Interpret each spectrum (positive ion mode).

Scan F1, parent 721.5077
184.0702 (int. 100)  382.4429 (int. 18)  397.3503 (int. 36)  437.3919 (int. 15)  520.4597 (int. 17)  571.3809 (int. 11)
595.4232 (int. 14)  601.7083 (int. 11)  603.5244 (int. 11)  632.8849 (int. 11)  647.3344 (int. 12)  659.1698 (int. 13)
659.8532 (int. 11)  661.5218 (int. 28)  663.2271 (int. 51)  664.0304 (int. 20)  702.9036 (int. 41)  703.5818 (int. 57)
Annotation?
Unknown. Eluted at 29.0 min.

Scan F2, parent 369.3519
95.0858 (int. 5)[C7H11+]  109.1015 (int. 6)[C8H13+]  123.1173 (int. 4)[C9H15+]  135.1173 (int. 9)[C10H15+]  147.1174 (int. 10)[C11H15+]  149.1330 (int. 6)[C11H17+]
161.1331 (int. 12)[C12H17+]  163.1487 (int. 3)[C12H19+]  175.1487 (int. 6)[C13H19+]  189.1644 (int. 4)[C14H21+]  203.1801 (int. 4)[C15H23+]  215.1802 (int. 5)[C16H23+]
233.2272 (int. 4)[C17H29+]  243.2116 (int. 5)[C18H27+]  257.2274 (int. 5)[C19H29+]  259.2430 (int. 5)[C19H31+]  287.2744 (int. 3)[C21H35+]  369.3527 (int. 100)[precursor]
Best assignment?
The ion is C27H45+. Likely class: Steroids and steroid derivatives. Estimated probability 1.00. Eluted at 29.1 min.

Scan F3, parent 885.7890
95.0876 (int. 1)  97.1033 (int. 1)  109.1036 (int. 1)  123.1194 (int. 1)  239.2374 (int. 1)[C16H31O+]  267.2686 (int. 1)[C18H35O+]
551.5039 (int. 3)[C35H67O4+]  573.4857 (int. 2)[C35H66NaO4+]  579.5354 (int. 20)[C37H71O4+]  580.5388 (int. 2)  601.5175 (int. 17)[C37H70NaO4+]  602.5217 (int. 2)
607.5668 (int. 10)[C39H75O4+]  608.5708 (int. 1)  629.5488 (int. 9)[C39H74NaO4+]  630.5524 (int. 1)  885.7895 (int. 100)[precursor]
Annotation?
Ion C55H106NaO6+, likely [M+Na]+ of C55H106O6; structure open. Likely class: Glycerolipids. Estimated probability 0.99. Eluted at 29.2 min.

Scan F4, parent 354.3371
88.1250 (int. 3)  103.0659 (int. 2)  211.1656 (int. 3)  265.2134 (int. 3)  272.1984 (int. 3)  282.3153 (int. 15)[C19H40N+]
294.3340 (int. 11)  312.3503 (int. 41)  313.1153 (int. 6)  318.3865 (int. 3)  319.3380 (int. 3)  327.0989 (int. 6)
336.3262 (int. 100)[C22H42NO+]
Annotation?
The ion is C22H44NO2+. Estimated probability 0.96. Eluted at 29.9 min.

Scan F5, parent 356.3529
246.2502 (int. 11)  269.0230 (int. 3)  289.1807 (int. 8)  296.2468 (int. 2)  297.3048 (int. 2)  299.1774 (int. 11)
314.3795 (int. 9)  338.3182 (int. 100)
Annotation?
The ion is C22H46NO2+. Estimated probability 0.99. Eluted at 32.1 min.

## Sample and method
Organism: Homo sapiens
Acquired on: LTQ Orbitrap Velos
This injection: strain: HEK293T; material: cells; treatment: viral protein orf10 plasmid; time: 48 h
Study: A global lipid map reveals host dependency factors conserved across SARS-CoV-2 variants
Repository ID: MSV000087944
